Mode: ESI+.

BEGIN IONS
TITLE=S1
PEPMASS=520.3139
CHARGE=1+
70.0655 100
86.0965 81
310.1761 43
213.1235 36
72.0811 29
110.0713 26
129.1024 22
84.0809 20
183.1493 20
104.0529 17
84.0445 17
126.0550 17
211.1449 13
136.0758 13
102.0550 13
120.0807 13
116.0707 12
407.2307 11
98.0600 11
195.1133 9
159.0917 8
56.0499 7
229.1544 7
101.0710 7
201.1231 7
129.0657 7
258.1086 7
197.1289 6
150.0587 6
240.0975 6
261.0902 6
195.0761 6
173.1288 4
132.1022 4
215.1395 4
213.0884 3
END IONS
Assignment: Likely formula C26H41N5O6 ([M+H]+, ion C26H42N5O6+). Class: Polypeptides. It comes off at 2.4 min.
Annotated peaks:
m/z 310.1761 C15H24N3O4+
m/z 258.1086 C10H16N3O5+
m/z 240.0975 C10H14N3O4+
m/z 229.1544 C11H21N2O3+
m/z 213.1235 C10H17N2O3+
m/z 211.1449 C11H19N2O2+
m/z 201.1231 C9H17N2O3+
m/z 197.1289 C10H17N2O2+
m/z 195.1133 C10H15N2O2+
m/z 195.0761 C9H11N2O3+
m/z 183.1493 C10H19N2O+
m/z 159.0917 C10H11N2+
m/z 136.0758 C8H10NO+
m/z 129.0657 C5H9N2O2+
m/z 126.0550 C6H8NO2+
m/z 120.0807 C8H10N+
m/z 116.0707 C5H10NO2+
m/z 110.0713 C5H8N3+
m/z 102.0550 C4H8NO2+
m/z 101.0710 C4H9N2O+
m/z 98.0600 C5H8NO+
m/z 86.0965 C5H12N+
m/z 84.0809 C5H10N+
m/z 84.0445 C4H6NO+
m/z 72.0811 C4H10N+
m/z 70.0655 C4H8N+
m/z 56.0499 C3H6N+
Structure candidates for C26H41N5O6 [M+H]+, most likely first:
CCC(C)C(N)C(=O)N1CCCC1C(=O)N1CCCC1C(=O)N1CCCC1C(=O)N1CCCC1C(=O)O (in silico) 13%
CC(C)CC(N)C(=O)N1CCCC1C(=O)N1CCCC1C(=O)N1CCCC1C(=O)N1CCCC1C(=O)O (in silico) 7%
other 80%

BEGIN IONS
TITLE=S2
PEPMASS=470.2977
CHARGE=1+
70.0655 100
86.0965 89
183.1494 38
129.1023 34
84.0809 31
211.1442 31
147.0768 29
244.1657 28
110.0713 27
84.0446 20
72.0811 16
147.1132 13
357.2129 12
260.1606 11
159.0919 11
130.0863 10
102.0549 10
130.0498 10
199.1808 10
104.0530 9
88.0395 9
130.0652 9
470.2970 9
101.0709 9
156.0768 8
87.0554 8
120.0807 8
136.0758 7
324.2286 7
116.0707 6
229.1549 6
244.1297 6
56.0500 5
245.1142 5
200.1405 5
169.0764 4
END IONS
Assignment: Likely formula C22H39N5O6 ([M+H]+, ion C22H40N5O6+). It comes off at 2.4 min.
Annotated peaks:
m/z 470.2970 C22H40N5O6+ precursor
m/z 357.2129 C16H29N4O5+
m/z 324.2286 C17H30N3O3+
m/z 260.1606 C11H22N3O4+
m/z 245.1142 C10H17N2O5+
m/z 244.1657 C11H22N3O3+
m/z 244.1297 C10H18N3O4+
m/z 229.1549 C11H21N2O3+
m/z 211.1442 C11H19N2O2+
m/z 199.1808 C11H23N2O+
m/z 183.1494 C10H19N2O+
m/z 169.0764 C11H9N2+
m/z 159.0919 C10H11N2+
m/z 156.0768 C6H10N3O2+
m/z 147.1132 C6H15N2O2+
m/z 147.0768 C5H11N2O3+
m/z 136.0758 C8H10NO+
m/z 130.0863 C6H12NO2+
m/z 130.0652 C9H8N+
m/z 130.0498 C5H8NO3+
m/z 120.0807 C8H10N+
m/z 116.0707 C5H10NO2+
m/z 110.0713 C5H8N3+
m/z 102.0549 C4H8NO2+
m/z 101.0709 C4H9N2O+
m/z 88.0395 C3H6NO2+
m/z 87.0554 C3H7N2O+
m/z 86.0965 C5H12N+
m/z 84.0809 C5H10N+
m/z 84.0446 C4H6NO+
m/z 72.0811 C4H10N+
m/z 70.0655 C4H8N+
m/z 56.0500 C3H6N+

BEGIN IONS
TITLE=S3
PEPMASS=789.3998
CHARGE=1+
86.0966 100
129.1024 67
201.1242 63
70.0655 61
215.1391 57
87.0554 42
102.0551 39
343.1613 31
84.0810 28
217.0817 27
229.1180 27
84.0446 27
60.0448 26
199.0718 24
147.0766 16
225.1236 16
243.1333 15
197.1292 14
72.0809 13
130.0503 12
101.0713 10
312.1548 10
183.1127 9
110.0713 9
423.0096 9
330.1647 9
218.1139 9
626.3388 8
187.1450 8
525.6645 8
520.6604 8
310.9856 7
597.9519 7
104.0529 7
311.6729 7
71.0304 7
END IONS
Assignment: Likely formula C33H56N8O14 ([M+H]+, ion C33H57N8O14+). Class: Polypeptides. It comes off at 2.4 min.
Annotated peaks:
m/z 312.1548 C14H22N3O5+
m/z 243.1333 C11H19N2O4+
m/z 229.1180 C10H17N2O4+
m/z 225.1236 C11H17N2O3+
m/z 218.1139 C8H16N3O4+
m/z 217.0817 C8H13N2O5+
m/z 215.1391 C10H19N2O3+
m/z 201.1242 C9H17N2O3+
m/z 197.1292 C10H17N2O2+
m/z 187.1450 C9H19N2O2+
m/z 183.1127 C9H15N2O2+
m/z 147.0766 C5H11N2O3+
m/z 130.0503 C5H8NO3+
m/z 110.0713 C5H8N3+
m/z 102.0551 C4H8NO2+
m/z 101.0713 C4H9N2O+
m/z 87.0554 C3H7N2O+
m/z 86.0966 C5H12N+
m/z 84.0810 C5H10N+
m/z 84.0446 C4H6NO+
m/z 72.0809 C4H10N+
m/z 70.0655 C4H8N+
m/z 60.0448 C2H6NO+

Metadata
Species: Mus musculus
MS platform: Q Exactive
Preparation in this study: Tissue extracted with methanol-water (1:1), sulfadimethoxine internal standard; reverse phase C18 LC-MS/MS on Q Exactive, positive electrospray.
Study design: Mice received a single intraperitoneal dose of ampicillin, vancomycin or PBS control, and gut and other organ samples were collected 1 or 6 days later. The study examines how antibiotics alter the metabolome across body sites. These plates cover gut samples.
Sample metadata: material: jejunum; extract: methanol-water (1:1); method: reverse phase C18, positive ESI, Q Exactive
Project: ABX 3D Mouse Plates 1-16
